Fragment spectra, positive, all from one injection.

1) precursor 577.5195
ABUNDANT (20-100%): 95.0856 [C7H11+] / 577.5190 [C37H69O4+ precursor] / 83.0857 [C6H11+] / 57.0705 [C4H9+] / 81.0700 [C6H9+] / 69.0703 [C5H9+] / 71.0859 [C5H11+] / 97.1011 [C7H13+] / 109.1013 [C8H13+] / 67.0547 [C5H7+].
What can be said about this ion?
Ion formula C37H69O4+; adduct and structure open. Class: Glycerolipids. Eluted at 10.2 min.

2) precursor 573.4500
ABUNDANT (20-100%): 69.0702 [C5H9+] / 81.0700 [C6H9+] / 67.0545 [C5H7+] / 95.0854 [C7H11+] / 573.4529 [C36H61O5+ precursor] / 109.1014 [C8H13+] / 139.1118 [C9H15O+] / 93.0700 [C7H9+] / 55.0547 [C4H7+] / 277.2159 [C18H29O2+].
Annotation?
The ion is best explained as C36H61O5+. Eluted at 8.4 min.

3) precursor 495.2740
ABUNDANT (20-100%): 217.1224 [C14H17O2+] / 161.0598 [C10H9O2+] / 261.1483 [C16H21O3+]. LESS ABUNDANT (5-20%): 175.1117 [C12H15O+] / 57.0704 [C4H9+] / 218.1258. LOW ABUNDANCE (0-5%): 87.0441 [C4H7O2+].
What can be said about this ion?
Ion formula probably C30H39O6+. Eluted at 8.0 min.

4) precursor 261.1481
ABUNDANT (20-100%): 261.1497 [C16H21O3+ precursor] / 175.1118 [C12H15O+ (C4H6O2 lost)]. LESS ABUNDANT (5-20%): 161.0596 [C10H9O2+] / 187.0039 / 87.0441 [C4H7O2+] / 57.0704 [C4H9+] / 205.0861 [C12H13O3+ (C4H8 lost)]. LOW ABUNDANCE (0-5%): 163.9883 / 95.0857 [C7H11+].
Identity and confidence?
Ion formula C16H21O3+; adduct and structure open. Eluted at 8.0 min.

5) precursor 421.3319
ABUNDANT (20-100%): 421.3315 [C26H45O4+ precursor] / 385.3107 [C26H41O2+ (2 H2O lost)] / 95.0854 [C7H11+] / 403.3209 [C26H43O3+ (H2O lost)] / 361.3101 [C24H41O2+ (C2H4O2 lost)] / 109.1010 [C8H13+] / 81.0702 [C6H9+] / 69.0703 [C5H9+] / 367.2987 [C26H39O+ (3 H2O lost)] / 57.0703 [C4H9+].
Best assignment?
Ion formula C26H45O4+; adduct and structure open. Eluted at 8.0 min.

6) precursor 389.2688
ABUNDANT (20-100%): 353.2485 [C24H33O2+ (2 H2O lost)] / 371.2581 [C24H35O3+ (H2O lost)] / 253.1945 / 159.1172 [C12H15+] / 105.0700 [C8H9+] / 254.2009 / 147.1170 [C11H15+] / 133.1017 [C10H13+] / 335.2367 [C24H31O+ (3 H2O lost)] / 81.0699 [C6H9+].
Annotation?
Level 3: related to the [M+H-H2O]+ ion of cholic acid, CC(CCC(=O)O)C1CCC2C3C(O)CC4CC(O)CCC4(C)C3CC(O)C12C, with -H2 (-2.0157 Da). Ion formula C24H37O4+. The link is tentative. Eluted at 10.1 min.

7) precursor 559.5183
ABUNDANT (20-100%): 263.2366 [C18H31O+] / 245.2264 [C18H29+] / 95.0855 [C7H11+] / 81.0699 [C6H9+] / 83.0856 [C6H11+] / 109.1011 [C8H13+] / 69.0702 [C5H9+] / 97.1013 [C7H13+] / 67.0545 [C5H7+] / 280.2627 [C18H34NO+].
What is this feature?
Ion formula C36H67N2O2+; adduct and structure open. Eluted at 7.3 min.

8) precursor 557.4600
ABUNDANT (20-100%): 557.4573 [C33H65O4S+ precursor] / 95.0854 [C7H11+] / 81.0700 [C6H9+] / 109.1013 [C8H13+] / 119.0855 [C9H11+] / 67.0546 [C5H7+] / 69.0701 [C5H9+] / 121.1013 [C9H13+] / 105.0697 [C8H9+] / 133.1011 [C10H13+].
What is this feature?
Formula only (level 4): C33H64O4S, [M+H]+. Eluted at 9.2 min.

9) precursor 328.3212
ABUNDANT (20-100%): 328.3209 [C20H42NO2+ precursor]. LESS ABUNDANT (5-20%): 57.0704 [C4H9+] / 282.3153 [C19H40N+ (CH2O2 lost)] / 187.1120 / 71.0859 [C5H11+] / 76.0395 [C2H6NO2+] / 85.1012 [C6H13+] / 264.8730. LOW ABUNDANCE (0-5%): 71.0607 / 95.0853 [C7H11+].
What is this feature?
C20H42NO2+; most likely C20H41NO2 as [M+H]+. No structure assigned. Class: Carboxylic acids and derivatives. Eluted at 7.1 min.
Candidates for C20H41NO2 [M+H]+, with the chance of each: 2-(octadecylamino)acetic acid, CCCCCCCCCCCCCCCCCCNCC(=O)O 0.21; something else 0.79

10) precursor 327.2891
ABUNDANT (20-100%): 97.1013 [C7H13+] / 95.0858 [C7H11+] / 81.0700 [C6H9+] / 57.0704 [C4H9+] / 69.0702 [C5H9+] / 83.0856 [C6H11+] / 327.2893 [C20H39O3+ precursor] / 109.1010 [C8H13+] / 71.0858 [C5H11+] / 85.1012 [C6H13+].
Annotation?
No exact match. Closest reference: 9,10-Dihydroxystearic acid, CCCCCCCCC(O)C(O)CCCCCCCC(=O)O ([M+H-H2O]+ 299.2581), shifted by +28.0313 (+C2H4). Ion formula C20H39O3+. The formula is firmer than the structure. Eluted at 7.7 min.

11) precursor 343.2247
ABUNDANT (20-100%): 343.2242 [C20H32NaO3+ precursor] / 325.2131 [C20H30NaO2+ (H2O lost)]. LESS ABUNDANT (5-20%): 95.0853 [C7H11+] / 279.1263 / 69.0702 [C5H9+]. LOW ABUNDANCE (0-5%): 159.0652 / 303.2309 [C20H31O2+ (HNaO lost)] / 326.2169 / 67.0545 [C5H7+] / 81.0696 [C6H9+].
What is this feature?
C20H32NaO3+; most likely C20H32O3 as [M+Na]+. No structure assigned. Eluted at 6.6 min.

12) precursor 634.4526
ABUNDANT (20-100%): 89.0598 [C4H9O2+] / 133.0859 [C6H13O3+] / 71.0859 [C5H11+] / 291.2314 [C19H31O2+] / 85.1013 [C6H13+] / 87.0443 [C4H7O2+]. LESS ABUNDANT (5-20%): 121.0648 [C8H9O+] / 247.2051 [C17H27O+] / 57.0704 [C4H9+] / 177.1122 [C8H17O4+].
Best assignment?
Ion formula C33H64NO10+; adduct and structure open. Eluted at 6.9 min.

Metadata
Source: Mus musculus
MS platform: Q Exactive
Preparation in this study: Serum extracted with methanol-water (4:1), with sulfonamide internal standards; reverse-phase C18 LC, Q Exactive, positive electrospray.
Sample: treatment: sleep deprivation; strain: C57BL/6N; material: serum; extract: methanol-water (4:1); method: C18 reverse phase, positive mode, Q Exactive
Dataset: ONR Primary - plasma
Repository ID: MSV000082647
